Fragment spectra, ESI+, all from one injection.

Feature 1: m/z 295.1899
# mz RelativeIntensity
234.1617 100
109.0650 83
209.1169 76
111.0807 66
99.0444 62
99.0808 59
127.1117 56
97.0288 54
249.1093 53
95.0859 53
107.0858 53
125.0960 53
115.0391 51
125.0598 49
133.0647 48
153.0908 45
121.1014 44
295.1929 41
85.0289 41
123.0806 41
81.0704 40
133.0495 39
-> Likely formula C17H26O4 ([M+H]+, ion C17H27O4+). RT 197 s.
Peaks: 81.0704 C6H9+ | 85.0289 C4H5O2+ | 95.0859 C7H11+ | 97.0288 C5H5O2+ | 99.0444 C5H7O2+ | 99.0808 C6H11O+ | 107.0858 C8H11+ | 109.0650 C7H9O+ | 111.0807 C7H11O+ | 115.0391 C5H7O3+ | 125.0598 C7H9O2+ | 127.1117 C8H15O+ | 133.0495 C5H9O4+ | 133.0647 C9H9O+ | 209.1169 C12H17O3+ loss of C5H10O | 234.1617 C15H22O2+• | 295.1929 C17H27O4+ precursor

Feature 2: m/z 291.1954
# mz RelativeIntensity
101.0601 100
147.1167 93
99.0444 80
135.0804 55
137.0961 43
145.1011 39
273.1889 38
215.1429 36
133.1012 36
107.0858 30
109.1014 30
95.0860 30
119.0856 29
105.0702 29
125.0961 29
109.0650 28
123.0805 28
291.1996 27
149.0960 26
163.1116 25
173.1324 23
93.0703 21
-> Composition C18H27O3+; not identified further. RT 192 s.
Peaks: 93.0703 C7H9+ | 95.0860 C7H11+ | 99.0444 C5H7O2+ | 101.0601 C5H9O2+ | 105.0702 C8H9+ | 107.0858 C8H11+ | 109.0650 C7H9O+ | 109.1014 C8H13+ | 119.0856 C9H11+ | 137.0961 C9H13O+ | 145.1011 C11H13+ | 147.1167 C11H15+ | 163.1116 C11H15O+ | 173.1324 C13H17+ | 215.1429 C15H19O+ loss of C3H8O2

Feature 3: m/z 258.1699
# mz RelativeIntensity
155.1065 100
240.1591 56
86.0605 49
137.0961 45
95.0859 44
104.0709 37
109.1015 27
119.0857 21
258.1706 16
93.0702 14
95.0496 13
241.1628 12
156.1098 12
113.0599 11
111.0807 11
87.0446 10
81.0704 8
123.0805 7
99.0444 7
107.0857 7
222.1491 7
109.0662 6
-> Likely formula C13H23NO4 ([M+H]+, ion C13H24NO4+). RT 192 s.
Peaks: 81.0704 C6H9+ | 86.0605 C4H8NO+ | 87.0446 C4H7O2+ | 93.0702 C7H9+ | 95.0496 C6H7O+ | 95.0859 C7H11+ | 99.0444 C5H7O2+ | 104.0709 C4H10NO2+ | 107.0857 C8H11+ | 109.1015 C8H13+ | 111.0807 C7H11O+ | 113.0599 C6H9O2+ | 119.0857 C9H11+ | 137.0961 C9H13O+ | 155.1065 C9H15O2+ | 222.1491 C13H20NO2+ loss of 2 H2O | 240.1591 C13H22NO3+ loss of H2O | 258.1706 C13H24NO4+ precursor

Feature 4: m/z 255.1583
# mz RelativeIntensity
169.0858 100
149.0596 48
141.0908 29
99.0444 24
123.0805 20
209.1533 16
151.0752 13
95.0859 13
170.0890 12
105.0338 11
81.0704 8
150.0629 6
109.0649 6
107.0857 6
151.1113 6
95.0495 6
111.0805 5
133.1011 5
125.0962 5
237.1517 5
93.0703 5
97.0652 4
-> Likely formula C14H22O4 ([M+H]+, ion C14H23O4+). RT 186 s.
Peaks: 81.0704 C6H9+ | 93.0703 C7H9+ | 95.0495 C6H7O+ | 95.0859 C7H11+ | 97.0652 C6H9O+ | 99.0444 C5H7O2+ | 105.0338 C7H5O+ | 107.0857 C8H11+ | 109.0649 C7H9O+ | 111.0805 C7H11O+ | 141.0908 C8H13O2+ | 151.0752 C9H11O2+ | 151.1113 C10H15O+ | 169.0858 C9H13O3+ loss of C5H10O | 209.1533 C13H21O2+ loss of CH2O2

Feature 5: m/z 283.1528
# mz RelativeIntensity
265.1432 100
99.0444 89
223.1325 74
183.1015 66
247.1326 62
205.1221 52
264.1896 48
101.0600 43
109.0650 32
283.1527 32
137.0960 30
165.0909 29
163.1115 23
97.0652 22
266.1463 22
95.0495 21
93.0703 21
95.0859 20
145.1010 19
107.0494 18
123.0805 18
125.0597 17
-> Likely formula C15H22O5 ([M+H]+, ion C15H23O5+). RT 186 s.
Possible structures for C15H22O5 [M+H]+ (probability): artemisinin, CC1CCC2C(C)C(=O)OC3OC4(C)CCC1C32OO4: 34% | CC1CCC2C(C)(C=O)OC3OC4(C)CCC1C32OO4: 13% | CC1CCC2CC(=O)OC3(C)OC4(C)CCC1C23OO4: 10% | CC1COC2OC3(C)CCC4C(C)C(=O)CC1C24OO3: 10% | 2,5,8,11,14-Pentadecanepentone, CC(=O)CCC(=O)CCC(=O)CCC(=O)CCC(C)=O: 3% | not listed: 30%
Peaks: 93.0703 C7H9+ | 95.0495 C6H7O+ | 95.0859 C7H11+ | 97.0652 C6H9O+ | 99.0444 C5H7O2+ | 101.0600 C5H9O2+ | 107.0494 C7H7O+ | 109.0650 C7H9O+ | 125.0597 C7H9O2+ | 137.0960 C9H13O+ | 145.1010 C11H13+ | 163.1115 C11H15O+ | 165.0909 C10H13O2+ | 183.1015 C10H15O3+ | 205.1221 C13H17O2+ loss of C2H6O3 | 223.1325 C13H19O3+ loss of C2H4O2 | 247.1326 C15H19O3+ loss of 2 H2O | 265.1432 C15H21O4+ loss of H2O | 283.1527 C15H23O5+ precursor

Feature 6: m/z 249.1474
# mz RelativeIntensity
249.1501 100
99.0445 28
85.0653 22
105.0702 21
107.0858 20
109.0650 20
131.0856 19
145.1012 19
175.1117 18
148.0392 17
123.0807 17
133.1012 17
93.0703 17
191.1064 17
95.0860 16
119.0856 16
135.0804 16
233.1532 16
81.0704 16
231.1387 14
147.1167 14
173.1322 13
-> Composition C15H21O3+; not identified further. RT 192 s.
Peaks: 81.0704 C6H9+ | 85.0653 C5H9O+ | 93.0703 C7H9+ | 95.0860 C7H11+ | 99.0445 C5H7O2+ | 105.0702 C8H9+ | 107.0858 C8H11+ | 109.0650 C7H9O+ | 119.0856 C9H11+ | 131.0856 C10H11+ | 145.1012 C11H13+ | 147.1167 C11H15+ | 173.1322 C13H17+ loss of C2H4O3 | 175.1117 C12H15O+ loss of C3H6O2 | 191.1064 C12H15O2+ loss of C3H6O | 231.1387 C15H19O2+ loss of H2O | 249.1501 C15H21O3+ precursor

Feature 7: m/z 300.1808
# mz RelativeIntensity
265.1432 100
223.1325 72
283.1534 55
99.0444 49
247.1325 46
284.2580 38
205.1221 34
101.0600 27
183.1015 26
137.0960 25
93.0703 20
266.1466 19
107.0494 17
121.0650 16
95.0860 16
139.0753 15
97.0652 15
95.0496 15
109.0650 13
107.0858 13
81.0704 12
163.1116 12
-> Likely formula C15H22O5 ([M+NH4]+, ion C15H26NO5+). RT 184 s.
Peaks: 81.0704 C6H9+ | 93.0703 C7H9+ | 95.0496 C6H7O+ | 95.0860 C7H11+ | 97.0652 C6H9O+ | 99.0444 C5H7O2+ | 101.0600 C5H9O2+ | 107.0494 C7H7O+ | 107.0858 C8H11+ | 109.0650 C7H9O+ | 121.0650 C8H9O+ | 137.0960 C9H13O+ | 139.0753 C8H11O2+ | 163.1116 C11H15O+ | 183.1015 C10H15O3+ | 205.1221 C13H17O2+ loss of C2H9NO3 | 223.1325 C13H19O3+ loss of C2H7NO2 | 247.1325 C15H19O3+ loss of 2 H2O + NH3 | 265.1432 C15H21O4+ loss of H2O + NH3 | 283.1534 C15H23O5+ loss of NH3

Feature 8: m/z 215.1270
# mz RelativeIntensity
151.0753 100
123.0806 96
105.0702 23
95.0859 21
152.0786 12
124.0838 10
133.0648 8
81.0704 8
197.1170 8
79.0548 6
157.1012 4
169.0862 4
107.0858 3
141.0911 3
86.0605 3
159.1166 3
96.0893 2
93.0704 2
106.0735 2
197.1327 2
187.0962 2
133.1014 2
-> Likely formula C11H18O4 ([M+H]+, ion C11H19O4+). RT 193 s.
Peaks: 79.0548 C6H7+ | 81.0704 C6H9+ | 95.0859 C7H11+ | 105.0702 C8H9+ | 133.0648 C9H9O+ loss of C2H10O3 | 151.0753 C9H11O2+ loss of C2H8O2 | 197.1170 C11H17O3+ loss of H2O

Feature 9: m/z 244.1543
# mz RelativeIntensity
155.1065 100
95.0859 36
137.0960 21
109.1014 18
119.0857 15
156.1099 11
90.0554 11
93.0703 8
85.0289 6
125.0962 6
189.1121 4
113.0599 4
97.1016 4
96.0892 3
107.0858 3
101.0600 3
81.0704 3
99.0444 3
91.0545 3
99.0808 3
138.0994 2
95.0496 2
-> Composition C12H22NO4+; not identified further. RT 192 s.
Peaks: 85.0289 C4H5O2+ | 90.0554 C3H8NO2+ | 93.0703 C7H9+ | 95.0859 C7H11+ | 97.1016 C7H13+ | 109.1014 C8H13+ | 113.0599 C6H9O2+ | 119.0857 C9H11+ | 137.0960 C9H13O+ | 155.1065 C9H15O2+ loss of C3H7NO2 | 189.1121 C9H17O4+ loss of C3H5N

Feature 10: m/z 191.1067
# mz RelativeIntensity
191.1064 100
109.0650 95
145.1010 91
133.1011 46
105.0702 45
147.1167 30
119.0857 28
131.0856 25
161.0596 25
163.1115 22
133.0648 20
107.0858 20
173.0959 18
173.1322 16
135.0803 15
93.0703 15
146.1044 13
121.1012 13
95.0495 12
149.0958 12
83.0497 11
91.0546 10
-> Composition C12H15O2+; not identified further. RT 184 s.
Peaks: 83.0497 C5H7O+ | 91.0546 C7H7+ | 93.0703 C7H9+ loss of C5H6O2 | 95.0495 C6H7O+ loss of C6H8O | 105.0702 C8H9+ loss of C4H6O2 | 107.0858 C8H11+ loss of C4H4O2 | 109.0650 C7H9O+ loss of C5H6O | 119.0857 C9H11+ loss of C3H4O2 | 131.0856 C10H11+ loss of C2H4O2 | 133.0648 C9H9O+ loss of C3H6O | 145.1010 C11H13+ loss of CH2O2 | 147.1167 C11H15+ loss of CO2 | 161.0596 C10H9O2+ loss of C2H6 | 163.1115 C11H15O+ loss of CO | 173.0959 C12H13O+ loss of H2O | 191.1064 C12H15O2+ precursor

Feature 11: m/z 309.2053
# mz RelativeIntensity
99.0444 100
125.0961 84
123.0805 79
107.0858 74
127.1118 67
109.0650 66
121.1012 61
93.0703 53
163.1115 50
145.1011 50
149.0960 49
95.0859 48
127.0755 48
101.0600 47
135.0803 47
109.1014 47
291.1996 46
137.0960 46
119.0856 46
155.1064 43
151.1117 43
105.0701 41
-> Composition C18H29O4+; not identified further. RT 189 s.
Peaks: 93.0703 C7H9+ | 95.0859 C7H11+ | 99.0444 C5H7O2+ | 101.0600 C5H9O2+ | 105.0701 C8H9+ | 107.0858 C8H11+ | 109.0650 C7H9O+ | 109.1014 C8H13+ | 119.0856 C9H11+ | 127.0755 C7H11O2+ | 127.1118 C8H15O+ | 137.0960 C9H13O+ | 145.1011 C11H13+ | 151.1117 C10H15O+ | 155.1064 C9H15O2+ | 163.1115 C11H15O+

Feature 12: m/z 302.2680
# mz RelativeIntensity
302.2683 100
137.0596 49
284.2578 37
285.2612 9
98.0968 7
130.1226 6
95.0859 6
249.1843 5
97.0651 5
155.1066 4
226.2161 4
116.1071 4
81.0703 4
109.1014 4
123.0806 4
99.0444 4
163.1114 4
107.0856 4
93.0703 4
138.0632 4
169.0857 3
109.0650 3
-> Best formula C17H35NO3 as [M+H]+; not identified further. RT 187 s.
Peaks: 81.0703 C6H9+ | 93.0703 C7H9+ | 95.0859 C7H11+ | 97.0651 C6H9O+ | 98.0968 C6H12N+ | 99.0444 C5H7O2+ | 107.0856 C8H11+ | 109.0650 C7H9O+ | 109.1014 C8H13+ | 116.1071 C6H14NO+ | 130.1226 C7H16NO+ | 155.1066 C9H15O2+ | 163.1114 C11H15O+ | 226.2161 C14H28NO+ loss of C3H8O2 | 284.2578 C17H34NO2+ loss of H2O | 302.2683 C17H36NO3+ precursor

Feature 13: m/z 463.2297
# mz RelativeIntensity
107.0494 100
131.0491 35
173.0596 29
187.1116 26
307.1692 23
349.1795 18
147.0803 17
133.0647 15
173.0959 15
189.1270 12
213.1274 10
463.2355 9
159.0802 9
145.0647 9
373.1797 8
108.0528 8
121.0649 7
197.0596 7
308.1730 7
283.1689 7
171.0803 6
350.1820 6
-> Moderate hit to 2-[1,7-bis(4-hydroxyphenyl)heptan-3-yloxy]-6-(hydroxymethyl)oxane-3,4,5-triol, OCC1OC(OC(CCCCc2ccc(O)cc2)CCc2ccc(O)cc2)C(O)C(O)C1O; C25H34O8 as [M+H]+. The formula is firmer than the structure. RT 196 s.
Peaks: 107.0494 C7H7O+ | 121.0649 C8H9O+ | 131.0491 C9H7O+ | 133.0647 C9H9O+ | 145.0647 C10H9O+ | 147.0803 C10H11O+ | 159.0802 C11H11O+ | 171.0803 C12H11O+ | 173.0596 C11H9O2+ | 173.0959 C12H13O+ | 187.1116 C13H15O+ | 189.1270 C13H17O+ | 197.0596 C13H9O2+ | 213.1274 C15H17O+ | 283.1689 C19H23O2+ | 349.1795 C23H25O3+ | 373.1797 C25H25O3+ loss of H10O5 | 463.2355 C25H35O8+ precursor

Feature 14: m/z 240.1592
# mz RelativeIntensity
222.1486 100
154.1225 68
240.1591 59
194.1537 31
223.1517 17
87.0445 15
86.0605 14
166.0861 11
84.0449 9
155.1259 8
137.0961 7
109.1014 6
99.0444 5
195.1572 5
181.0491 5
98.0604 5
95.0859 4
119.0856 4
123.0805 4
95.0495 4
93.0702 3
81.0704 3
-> Composition C13H22NO3+; not identified further. RT 189 s.
Peaks: 84.0449 C4H6NO+ | 86.0605 C4H8NO+ | 87.0445 C4H7O2+ | 95.0859 C7H11+ | 98.0604 C5H8NO+ | 99.0444 C5H7O2+ | 109.1014 C8H13+ | 119.0856 C9H11+ | 137.0961 C9H13O+ | 154.1225 C9H16NO+ loss of C4H6O2 | 166.0861 C9H12NO2+ loss of C4H10O | 194.1537 C12H20NO+ loss of CH2O2 | 222.1486 C13H20NO2+ loss of H2O | 240.1591 C13H22NO3+ precursor

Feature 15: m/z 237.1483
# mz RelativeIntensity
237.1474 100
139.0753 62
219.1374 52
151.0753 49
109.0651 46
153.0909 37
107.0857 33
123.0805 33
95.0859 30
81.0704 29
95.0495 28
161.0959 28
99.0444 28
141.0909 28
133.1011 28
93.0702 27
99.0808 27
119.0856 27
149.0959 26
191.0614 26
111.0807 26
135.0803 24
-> Composition C14H21O3+; not identified further. RT 190 s.
Peaks: 81.0704 C6H9+ | 93.0702 C7H9+ | 95.0495 C6H7O+ | 95.0859 C7H11+ | 99.0444 C5H7O2+ | 99.0808 C6H11O+ | 107.0857 C8H11+ | 109.0651 C7H9O+ | 111.0807 C7H11O+ | 119.0856 C9H11+ | 139.0753 C8H11O2+ loss of C6H10O | 141.0909 C8H13O2+ loss of C6H8O | 151.0753 C9H11O2+ loss of C5H10O | 161.0959 C11H13O+ loss of C3H8O2 | 219.1374 C14H19O2+ loss of H2O | 237.1474 C14H21O3+ precursor

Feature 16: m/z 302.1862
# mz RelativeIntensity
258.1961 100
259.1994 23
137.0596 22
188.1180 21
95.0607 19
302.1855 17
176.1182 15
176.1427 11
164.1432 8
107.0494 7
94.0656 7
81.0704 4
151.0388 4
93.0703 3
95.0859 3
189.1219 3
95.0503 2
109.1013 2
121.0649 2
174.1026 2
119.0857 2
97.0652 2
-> Formula only (level 4): C17H23N3O2, [M+H]+. RT 196 s.
Peaks: 94.0656 C6H8N+ | 95.0607 C5H7N2+ | 107.0494 C7H7O+ | 137.0596 C8H9O2+ | 164.1432 C11H18N+ | 176.1182 C10H14N3+ | 176.1427 C12H18N+ | 188.1180 C11H14N3+ | 258.1961 C16H24N3+ loss of CO2 | 302.1855 C17H24N3O2+ precursor

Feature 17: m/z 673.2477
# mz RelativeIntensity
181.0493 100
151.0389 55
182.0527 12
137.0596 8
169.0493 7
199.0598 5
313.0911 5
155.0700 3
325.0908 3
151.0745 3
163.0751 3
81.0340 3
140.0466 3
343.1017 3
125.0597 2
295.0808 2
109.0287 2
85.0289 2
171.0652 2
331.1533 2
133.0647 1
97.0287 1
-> Composition C34H41O14+; not identified further. RT 189 s.
Peaks: 137.0596 C8H9O2+ | 151.0389 C8H7O3+ | 169.0493 C8H9O4+ | 181.0493 C9H9O4+ | 199.0598 C9H11O5+ | 313.0911 C14H17O8+

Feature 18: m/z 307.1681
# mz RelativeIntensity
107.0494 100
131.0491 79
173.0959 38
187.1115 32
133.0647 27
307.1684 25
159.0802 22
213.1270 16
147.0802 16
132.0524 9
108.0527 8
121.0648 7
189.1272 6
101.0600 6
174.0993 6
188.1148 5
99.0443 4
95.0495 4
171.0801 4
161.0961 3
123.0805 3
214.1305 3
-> Composition C21H23O2+; not identified further. RT 197 s.
Peaks: 99.0443 C5H7O2+ | 101.0600 C5H9O2+ | 107.0494 C7H7O+ | 121.0648 C8H9O+ | 131.0491 C9H7O+ | 133.0647 C9H9O+ | 147.0802 C10H11O+ | 159.0802 C11H11O+ | 173.0959 C12H13O+ | 187.1115 C13H15O+ | 189.1272 C13H17O+ | 213.1270 C15H17O+ loss of C6H6O | 307.1684 C21H23O2+ precursor

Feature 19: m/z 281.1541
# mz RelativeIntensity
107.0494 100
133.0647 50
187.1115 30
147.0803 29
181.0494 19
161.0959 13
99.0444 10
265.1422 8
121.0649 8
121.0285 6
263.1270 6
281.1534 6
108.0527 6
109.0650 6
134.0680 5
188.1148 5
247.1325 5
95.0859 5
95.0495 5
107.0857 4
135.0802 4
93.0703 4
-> Composition C19H21O2+; not identified further. RT 192 s.
Peaks: 93.0703 C7H9+ | 95.0495 C6H7O+ | 95.0859 C7H11+ | 99.0444 C5H7O2+ | 107.0494 C7H7O+ | 107.0857 C8H11+ | 109.0650 C7H9O+ | 121.0285 C7H5O2+ | 121.0649 C8H9O+ | 133.0647 C9H9O+ | 147.0803 C10H11O+ | 161.0959 C11H13O+ | 187.1115 C13H15O+ loss of C6H6O | 281.1534 C19H21O2+ precursor

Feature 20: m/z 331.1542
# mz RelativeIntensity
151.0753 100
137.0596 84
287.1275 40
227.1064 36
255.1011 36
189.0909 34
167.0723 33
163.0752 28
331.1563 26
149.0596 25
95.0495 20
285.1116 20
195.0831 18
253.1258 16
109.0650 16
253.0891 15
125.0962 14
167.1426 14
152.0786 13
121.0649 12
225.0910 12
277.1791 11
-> Composition C19H23O5+; not identified further. RT 183 s.
Peaks: 95.0495 C6H7O+ | 109.0650 C7H9O+ | 121.0649 C8H9O+ | 137.0596 C8H9O2+ | 149.0596 C9H9O2+ | 151.0753 C9H11O2+ | 163.0752 C10H11O2+ | 167.1426 C11H19O+ | 189.0909 C12H13O2+ | 225.0910 C15H13O2+ | 227.1064 C15H15O2+ | 255.1011 C16H15O3+ loss of C3H8O2 | 285.1116 C17H17O4+ loss of C2H6O | 287.1275 C17H19O4+ loss of C2H4O | 331.1563 C19H23O5+ precursor

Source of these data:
Listed for the study as a whole: Homo sapiens, environmental samples
Instrument: Orbitrap (Q-Exactive)
Preparation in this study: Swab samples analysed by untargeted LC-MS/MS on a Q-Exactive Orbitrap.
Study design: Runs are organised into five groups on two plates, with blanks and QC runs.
Material: swab
Accession: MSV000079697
